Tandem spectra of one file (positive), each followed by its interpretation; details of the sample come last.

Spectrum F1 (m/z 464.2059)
[71.0858, 4] = C5H11+, [76.0218, 22] = C2H6NS+, [79.0544, 4], [83.0493, 9] = C5H7O+, [84.0445, 6] = C4H6NO+, [93.0699, 7] = C7H9+, [95.0856, 2], [99.0805, 4] = C6H11O+, [116.0165, 7] = C4H6NOS+, [130.0499, 5] = C5H8NO3+, [139.1118, 100] = C9H15O+, [144.0115, 6] = C5H6NO2S+, [162.0220, 22] = C5H8NO3S+, [179.0485, 41], [189.0944, 2], [233.0592, 10], [308.0904, 18] = C10H18N3O6S+, [317.1525, 3], [447.3466, 3]
Which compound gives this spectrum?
Likely formula C19H33N3O8S ([M+H]+, ion C19H34N3O8S+). Estimated probability 0.97. Retention time: 534 s.
Chance of each structure for C19H33N3O8S [M+H]+: GSHNA, CCCCCC1OC(O)CC1SCC(NC(=O)CCC(N)C(=O)O)C(=O)NCC(=O)O: 0.43 | 4-hydroxynonenal glutathione, CCCCCC(O)C(CC=O)SCC(NC(=O)CCC(N)C(=O)O)C(=O)NCC(=O)O: 0.22 | CCCCCC(O)CC=C(O)NC(CCC(=O)NC(CS)C(=O)NCC(=O)O)C(=O)O: 0.03 | other: 0.32

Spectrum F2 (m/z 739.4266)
[81.0700, 8] = C6H9+, [85.0285, 15] = C4H5O2+, [91.0390, 10] = C3H7O3+, [95.0854, 6] = C7H11+, [97.0284, 16] = C5H5O2+, [97.0648, 7] = C6H9O+, [105.0700, 10] = C8H9+, [107.0854, 7] = C8H11+, [109.1011, 5] = C8H13+, [115.0753, 22] = C6H11O2+, [119.0855, 5] = C9H11+, [121.1012, 6] = C9H13+, [133.1013, 8] = C10H13+, [145.1013, 12] = C11H13+, [147.1169, 24] = C11H15+, [159.1170, 15] = C12H15+, [161.1326, 51] = C12H17+, [173.1325, 11] = C13H17+, [255.2106, 100] = C19H27+, [273.2210, 19] = C19H29O+, [435.2742, 42] = C25H39O6+, [739.4304, 7] = C39H63O13+ precursor
What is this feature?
Ion formula C39H63O13+; adduct and structure open. Class: Steroids and steroid derivatives. Estimated probability 0.92. Retention time: 538 s.

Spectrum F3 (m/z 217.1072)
[81.0701, 7] = C6H9+, [83.0493, 26] = C5H7O+, [85.0650, 6] = C5H9O+, [87.0443, 6] = C4H7O2+, [89.0599, 8] = C4H9O2+, [101.0598, 17] = C5H9O2+, [105.0700, 6] = C8H9+, [107.0857, 11] = C8H11+, [111.0441, 42] = C6H7O2+, [119.0855, 9] = C9H11+ loss of CH6O5, [127.0755, 9] = C7H11O2+ loss of C3H6O3, [129.0547, 33] = C6H9O3+ loss of C4H8O2, [133.1014, 9], [143.0854, 9], [155.0704, 100] = C8H11O3+ loss of C2H6O2, [157.1017, 10], [163.0393, 14], [171.1166, 13], [173.0811, 51] = C8H13O4+ loss of C2H4O, [175.1114, 6], [186.9919, 6], [217.1061, 95] = C10H17O5+ precursor
Annotation?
Likely formula C10H16O5 ([M+H]+, ion C10H17O5+). Estimated probability 0.77. Retention time: 539 s.
Chance of each structure: Lactone G (AA-DEG), O=C1CCCCC(=O)OCCOCCO1 as [M+H]+: 0.21 | bis(2-hydroxyethyl) hexanedioate, O=C(CCCCC(=O)OCCO)OCCO as [M+H-H2O]+: 0.06 | other: 0.73

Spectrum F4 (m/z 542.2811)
[71.0859, 19] = C5H11+, [81.0337, 13] = C5H5O+, [81.0700, 3], [84.0808, 2], [85.0286, 9] = C4H5O2+, [85.0649, 36] = C5H9O+, [93.0699, 3], [97.0285, 2], [99.0443, 8] = C5H7O2+, [99.0805, 27] = C6H11O+, [109.0284, 29] = C6H5O2+, [127.0392, 18] = C6H7O3+, [145.0500, 8] = C6H9O4+, [202.1067, 2], [243.1223, 4], [247.1168, 13] = C11H19O6+, [261.1330, 10] = C12H21O6+, [327.1808, 8], [345.1916, 100] = C17H29O7+, [447.3456, 3]
Best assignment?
Likely formula C23H40O13 ([M+NH4]+, ion C23H44NO13+). Estimated probability 0.99. Retention time: 547 s.

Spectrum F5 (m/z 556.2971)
[81.0336, 16] = C5H5O+, [85.0284, 5] = C4H5O2+, [85.0649, 29] = C5H9O+, [93.0700, 2], [95.0855, 88] = C7H11+, [99.0440, 7] = C5H7O2+, [109.0285, 34] = C6H5O2+, [127.0390, 16] = C6H7O3+, [145.0495, 4] = C6H9O4+, [229.1078, 5] = C11H17O5+, [247.1174, 12] = C11H19O6+, [257.1384, 5] = C13H21O5+, [275.1490, 8] = C13H23O6+, [293.1583, 2], [341.1963, 9], [359.2066, 100] = C18H31O7+, [447.3464, 5], [448.3481, 2]
Which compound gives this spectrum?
Likely formula C24H42O13 ([M+NH4]+, ion C24H46NO13+). Estimated probability 0.99. Retention time: 558 s.

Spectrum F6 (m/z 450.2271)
[76.0218, 4], [83.0857, 14] = C6H11+, [84.0445, 8] = C4H6NO+, [86.9899, 5] = C3H3OS+, [88.0215, 2], [116.0165, 45] = C4H6NOS+, [129.0656, 2], [130.0500, 3], [142.0323, 2], [143.1432, 2], [144.0114, 26] = C5H6NO2S+, [162.0220, 100] = C5H8NO3S+, [201.1307, 23] = C11H21OS+, [304.1570, 27] = C14H26NO4S+, [321.1842, 10] = C14H29N2O4S+, [375.1944, 10] = C17H31N2O5S+ loss of C2H5NO2, [447.3470, 5], [450.2317, 2] = C19H36N3O7S+ precursor
What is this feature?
Likely formula C19H35N3O7S ([M+H]+, ion C19H36N3O7S+). Estimated probability 0.98. Retention time: 559 s.
Chance of each structure for C19H35N3O7S [M+H]+: CCCCCCC(CCO)SCC(NC(=O)CCC(N)C(=O)O)C(=O)NCC(=O)O (in silico): 0.09 | NC(CCC(=O)NC(CSCCCCCCCCCO)C(=O)NCC(=O)O)C(=O)O (in silico): 0.08 | other: 0.83

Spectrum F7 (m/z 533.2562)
[95.0854, 1], [118.0862, 10], [162.0679, 1], [163.0393, 1], [177.0544, 1], [251.0687, 1], [295.0601, 3], [313.1621, 2] = C14H26NaO6+, [317.0854, 1], [335.0961, 3], [371.1819, 2], [416.3535, 1], [445.1423, 1], [445.2044, 27], [533.2571, 100] = C23H42NaO12+ precursor
What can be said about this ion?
Likely formula C23H42O12 ([M+Na]+, ion C23H42NaO12+). Estimated probability 0.92. Retention time: 560 s.

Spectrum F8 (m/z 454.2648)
[73.0287, 74] = C3H5O2+, [81.0337, 8] = C5H5O+, [81.0701, 5] = C6H9+, [83.0857, 29] = C6H11+, [85.0285, 100] = C4H5O2+, [87.0442, 6] = C4H7O2+, [95.0858, 6] = C7H11+, [97.0285, 79] = C5H5O2+, [99.0441, 6] = C5H7O2+, [102.0914, 6], [109.0287, 12] = C6H5O2+, [115.0390, 42] = C5H7O3+, [125.1325, 7] = C9H17+, [127.0390, 46] = C6H7O3+, [133.0496, 30] = C5H9O4+, [145.0496, 52] = C6H9O4+, [163.0600, 8] = C6H11O5+, [223.0605, 8] = C11H11O5+, [241.0706, 8] = C11H13O6+, [259.0815, 8], [447.3466, 13], [448.3517, 6]
Identity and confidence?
Ion formula C20H40NO10+; adduct and structure open. Class: Fatty Acyls. Estimated probability 1.00. Retention time: 563 s.

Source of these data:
Organism or sample type: Solanum lycopersicum
Mass spectrometer: Q Exactive
Study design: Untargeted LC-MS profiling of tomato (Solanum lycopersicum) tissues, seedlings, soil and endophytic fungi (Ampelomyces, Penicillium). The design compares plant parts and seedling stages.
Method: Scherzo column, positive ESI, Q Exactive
Time: 2 days post planting
Material: Seedling
Extract: methanol-water (1:1)
Study: Tomato Endophyte Positive Mode
